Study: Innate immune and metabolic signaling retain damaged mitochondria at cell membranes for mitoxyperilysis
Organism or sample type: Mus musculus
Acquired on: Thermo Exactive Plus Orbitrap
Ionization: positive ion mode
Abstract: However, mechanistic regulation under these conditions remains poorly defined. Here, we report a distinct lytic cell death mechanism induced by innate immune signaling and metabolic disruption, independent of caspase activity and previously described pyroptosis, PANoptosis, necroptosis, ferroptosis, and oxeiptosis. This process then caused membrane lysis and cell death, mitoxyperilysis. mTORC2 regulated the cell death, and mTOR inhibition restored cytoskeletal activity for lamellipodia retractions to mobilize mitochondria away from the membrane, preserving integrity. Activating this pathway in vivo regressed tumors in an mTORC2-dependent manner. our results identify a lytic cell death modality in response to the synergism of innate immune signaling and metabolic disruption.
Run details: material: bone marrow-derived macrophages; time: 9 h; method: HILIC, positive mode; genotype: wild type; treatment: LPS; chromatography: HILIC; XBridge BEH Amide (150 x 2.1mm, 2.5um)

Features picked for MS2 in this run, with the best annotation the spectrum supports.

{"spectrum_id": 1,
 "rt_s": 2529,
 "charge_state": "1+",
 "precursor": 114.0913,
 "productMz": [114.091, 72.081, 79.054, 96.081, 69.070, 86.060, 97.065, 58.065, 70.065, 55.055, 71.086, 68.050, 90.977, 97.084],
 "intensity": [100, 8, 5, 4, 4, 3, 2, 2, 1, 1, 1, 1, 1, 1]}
The ion is C6H12NO+.
Fragment ions: 55.055 = C4H7+ (loss of C2H5NO); 58.065 = C3H8N+ (loss of C3H4O); 68.050 = C4H6N+ (loss of C2H6O); 69.070 = C5H9+ (loss of CH3NO); 70.065 = C4H8N+ (loss of C2H4O); 71.086 = C5H11+ (loss of HNCO); 72.081 = C4H10N+ (loss of C2H2O); 79.054 = C6H7+ (loss of H2O + NH3); 86.060 = C4H8NO+ (loss of C2H4); 96.081 = C6H10N+ (loss of H2O); 97.065 = C6H9O+ (loss of NH3); 114.091 = C6H12NO+ precursor

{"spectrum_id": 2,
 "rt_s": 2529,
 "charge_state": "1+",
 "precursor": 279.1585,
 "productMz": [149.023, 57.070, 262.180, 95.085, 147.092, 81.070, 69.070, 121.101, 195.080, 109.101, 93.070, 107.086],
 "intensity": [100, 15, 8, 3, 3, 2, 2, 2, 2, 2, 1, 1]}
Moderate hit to Dibutyl phthalate, CCCCOC(=O)c1ccccc1C(=O)OCCCC; C16H22O4 as [M+H]+. The formula is firmer than the structure.
Fragment ions: 57.070 = C4H9+; 69.070 = C5H9+; 81.070 = C6H9+; 95.085 = C7H11+; 109.101 = C8H13+; 121.101 = C9H13+; 149.023 = C8H5O3+

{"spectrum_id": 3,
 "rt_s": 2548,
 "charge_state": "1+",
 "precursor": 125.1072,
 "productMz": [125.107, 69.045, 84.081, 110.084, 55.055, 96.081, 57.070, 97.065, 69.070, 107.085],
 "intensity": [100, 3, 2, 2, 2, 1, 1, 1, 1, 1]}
The ion is C7H13N2+.
Fragment ions: 55.055 = C4H7+ (loss of C3H6N2); 57.070 = C4H9+ (loss of C3H4N2); 69.045 = C3H5N2+ (loss of C4H8); 69.070 = C5H9+ (loss of C2H4N2); 84.081 = C5H10N+ (loss of C2H3N); 96.081 = C6H10N+ (loss of CH3N); 125.107 = C7H13N2+ precursor

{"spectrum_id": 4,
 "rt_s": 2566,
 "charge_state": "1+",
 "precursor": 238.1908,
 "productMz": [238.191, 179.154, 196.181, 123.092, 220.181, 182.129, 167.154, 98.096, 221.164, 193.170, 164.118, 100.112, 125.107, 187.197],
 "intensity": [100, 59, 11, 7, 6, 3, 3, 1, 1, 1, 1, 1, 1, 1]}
C13H24N3O+; most likely C13H23N3O as [M+H]+. No structure assigned.
Fragment ions: 123.092 = C7H11N2+; 167.154 = C10H19N2+ (loss of C3H5NO); 179.154 = C11H19N2+ (loss of C2H5NO); 182.129 = C9H16N3O+ (loss of C4H8); 196.181 = C11H22N3+ (loss of C2H2O); 220.181 = C13H22N3+ (loss of H2O); 238.191 = C13H24N3O+ precursor

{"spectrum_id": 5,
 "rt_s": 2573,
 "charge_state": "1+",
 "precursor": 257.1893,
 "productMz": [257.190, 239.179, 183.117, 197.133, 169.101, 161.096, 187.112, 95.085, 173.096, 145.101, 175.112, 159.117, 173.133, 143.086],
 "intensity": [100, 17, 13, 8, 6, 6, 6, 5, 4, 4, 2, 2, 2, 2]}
The ion is C18H25O+.
Fragment ions: 95.085 = C7H11+; 143.086 = C11H11+; 145.101 = C11H13+; 159.117 = C12H15+ (loss of C6H10O); 161.096 = C11H13O+ (loss of C7H12); 169.101 = C13H13+ (loss of C5H12O); 173.096 = C12H13O+ (loss of C6H12); 173.133 = C13H17+ (loss of C5H8O); 175.112 = C12H15O+ (loss of C6H10); 183.117 = C14H15+ (loss of C4H10O); 187.112 = C13H15O+ (loss of C5H10); 197.133 = C15H17+ (loss of C3H8O); 239.179 = C18H23+ (loss of H2O); 257.190 = C18H25O+ precursor

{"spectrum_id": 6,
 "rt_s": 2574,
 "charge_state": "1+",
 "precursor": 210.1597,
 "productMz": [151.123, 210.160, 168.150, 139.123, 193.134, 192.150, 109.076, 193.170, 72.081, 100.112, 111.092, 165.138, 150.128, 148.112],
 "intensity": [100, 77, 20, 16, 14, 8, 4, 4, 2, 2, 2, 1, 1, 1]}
C11H20N3O+; most likely C11H19N3O as [M+H]+. No structure assigned.
Fragment ions: 109.076 = C6H9N2+; 139.123 = C8H15N2+ (loss of C3H5NO); 151.123 = C9H15N2+ (loss of C2H5NO); 168.150 = C9H18N3+ (loss of C2H2O); 192.150 = C11H18N3+ (loss of H2O); 193.134 = C11H17N2O+ (loss of NH3); 210.160 = C11H20N3O+ precursor

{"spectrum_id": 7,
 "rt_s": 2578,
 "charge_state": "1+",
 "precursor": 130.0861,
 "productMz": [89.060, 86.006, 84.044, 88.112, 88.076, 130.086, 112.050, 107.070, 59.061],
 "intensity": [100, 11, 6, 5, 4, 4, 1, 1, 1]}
The ion is C6H12NO2+.
Fragment ions: 84.044 = C4H6NO+ (loss of C2H6O); 88.076 = C4H10NO+ (loss of C2H2O); 89.060 = C4H9O2+ (loss of C2H3N); 130.086 = C6H12NO2+ precursor

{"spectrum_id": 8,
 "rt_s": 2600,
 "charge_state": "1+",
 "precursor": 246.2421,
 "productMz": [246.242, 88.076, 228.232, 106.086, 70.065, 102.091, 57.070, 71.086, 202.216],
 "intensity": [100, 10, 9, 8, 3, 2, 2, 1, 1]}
The ion is C14H32NO2+.
Fragment ions: 57.070 = C4H9+; 71.086 = C5H11+; 202.216 = C12H28NO+ (loss of C2H4O); 228.232 = C14H30NO+ (loss of H2O); 246.242 = C14H32NO2+ precursor

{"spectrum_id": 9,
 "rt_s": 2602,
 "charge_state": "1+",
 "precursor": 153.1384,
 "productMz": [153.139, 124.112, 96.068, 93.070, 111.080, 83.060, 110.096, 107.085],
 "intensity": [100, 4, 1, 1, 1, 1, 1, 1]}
The ion is C9H17N2+.
Fragment ions: 83.060 = C4H7N2+ (loss of C5H10); 93.070 = C7H9+ (loss of C2H8N2); 107.085 = C8H11+ (loss of CH6N2); 110.096 = C7H12N+ (loss of C2H5N); 124.112 = C8H14N+ (loss of CH3N); 153.139 = C9H17N2+ precursor

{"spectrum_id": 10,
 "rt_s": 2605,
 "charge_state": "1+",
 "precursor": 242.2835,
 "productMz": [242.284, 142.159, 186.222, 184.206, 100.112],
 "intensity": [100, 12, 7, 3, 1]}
Best structure, with high confidence: Tetrabutylammonium, CCCC[N+](CCCC)(CCCC)CCCC (C16H36N, [M]+). Likely class: Organonitrogen compounds.
Possible structures for C16H36N [M]+ (probability): Tetrabutylammonium, CCCC[N+](CCCC)(CCCC)CCCC (0.95); something else (0.05)
Fragment ions: 100.112 = C6H14N+; 142.159 = C9H20N+; 184.206 = C12H26N+ (loss of C4H10); 186.222 = C12H28N+ (loss of C4H8); 242.284 = C16H36N+ precursor

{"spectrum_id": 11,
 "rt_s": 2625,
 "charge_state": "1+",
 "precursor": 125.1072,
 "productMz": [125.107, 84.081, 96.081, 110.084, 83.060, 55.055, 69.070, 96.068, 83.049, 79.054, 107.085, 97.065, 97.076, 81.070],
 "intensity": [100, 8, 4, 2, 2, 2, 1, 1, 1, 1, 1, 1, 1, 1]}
The ion is C7H13N2+.
Fragment ions: 55.055 = C4H7+ (loss of C3H6N2); 69.070 = C5H9+ (loss of C2H4N2); 79.054 = C6H7+ (loss of CH6N2); 81.070 = C6H9+ (loss of CH4N2); 83.060 = C4H7N2+ (loss of C3H6); 84.081 = C5H10N+ (loss of C2H3N); 96.081 = C6H10N+ (loss of CH3N); 97.076 = C5H9N2+ (loss of C2H4); 125.107 = C7H13N2+ precursor

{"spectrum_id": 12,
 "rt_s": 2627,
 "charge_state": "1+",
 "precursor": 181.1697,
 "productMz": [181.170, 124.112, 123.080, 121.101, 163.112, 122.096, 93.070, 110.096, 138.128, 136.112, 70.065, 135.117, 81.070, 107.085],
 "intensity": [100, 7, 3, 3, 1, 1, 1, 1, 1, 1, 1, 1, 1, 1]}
The ion is C11H21N2+.
Fragment ions: 70.065 = C4H8N+; 81.070 = C6H9+; 93.070 = C7H9+ (loss of C4H12N2); 107.085 = C8H11+ (loss of C3H10N2); 110.096 = C7H12N+ (loss of C4H9N); 121.101 = C9H13+ (loss of C2H8N2); 122.096 = C8H12N+ (loss of C3H9N); 124.112 = C8H14N+ (loss of C3H7N); 135.117 = C10H15+ (loss of CH6N2); 136.112 = C9H14N+ (loss of C2H7N); 138.128 = C9H16N+ (loss of C2H5N); 181.170 = C11H21N2+ precursor

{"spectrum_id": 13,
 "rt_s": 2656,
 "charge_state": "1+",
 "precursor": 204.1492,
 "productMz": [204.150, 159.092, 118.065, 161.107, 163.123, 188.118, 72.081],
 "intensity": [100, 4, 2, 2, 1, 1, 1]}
Ion formula probably C12H18N3+.
Fragment ions: 72.081 = C4H10N+; 118.065 = C8H8N+ (loss of C4H10N2); 159.092 = C10H11N2+ (loss of C2H7N); 161.107 = C10H13N2+ (loss of C2H5N); 163.123 = C10H15N2+ (loss of C2H3N); 188.118 = C11H14N3+ (loss of CH4); 204.150 = C12H18N3+ precursor

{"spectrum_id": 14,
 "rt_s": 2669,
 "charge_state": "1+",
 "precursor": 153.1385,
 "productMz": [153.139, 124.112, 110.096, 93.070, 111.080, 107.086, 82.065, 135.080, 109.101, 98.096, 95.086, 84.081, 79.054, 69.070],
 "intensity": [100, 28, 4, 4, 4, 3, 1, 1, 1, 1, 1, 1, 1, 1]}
The ion is C9H17N2+.
Fragment ions: 93.070 = C7H9+ (loss of C2H8N2); 107.086 = C8H11+ (loss of CH6N2); 110.096 = C7H12N+ (loss of C2H5N); 124.112 = C8H14N+ (loss of CH3N); 153.139 = C9H17N2+ precursor
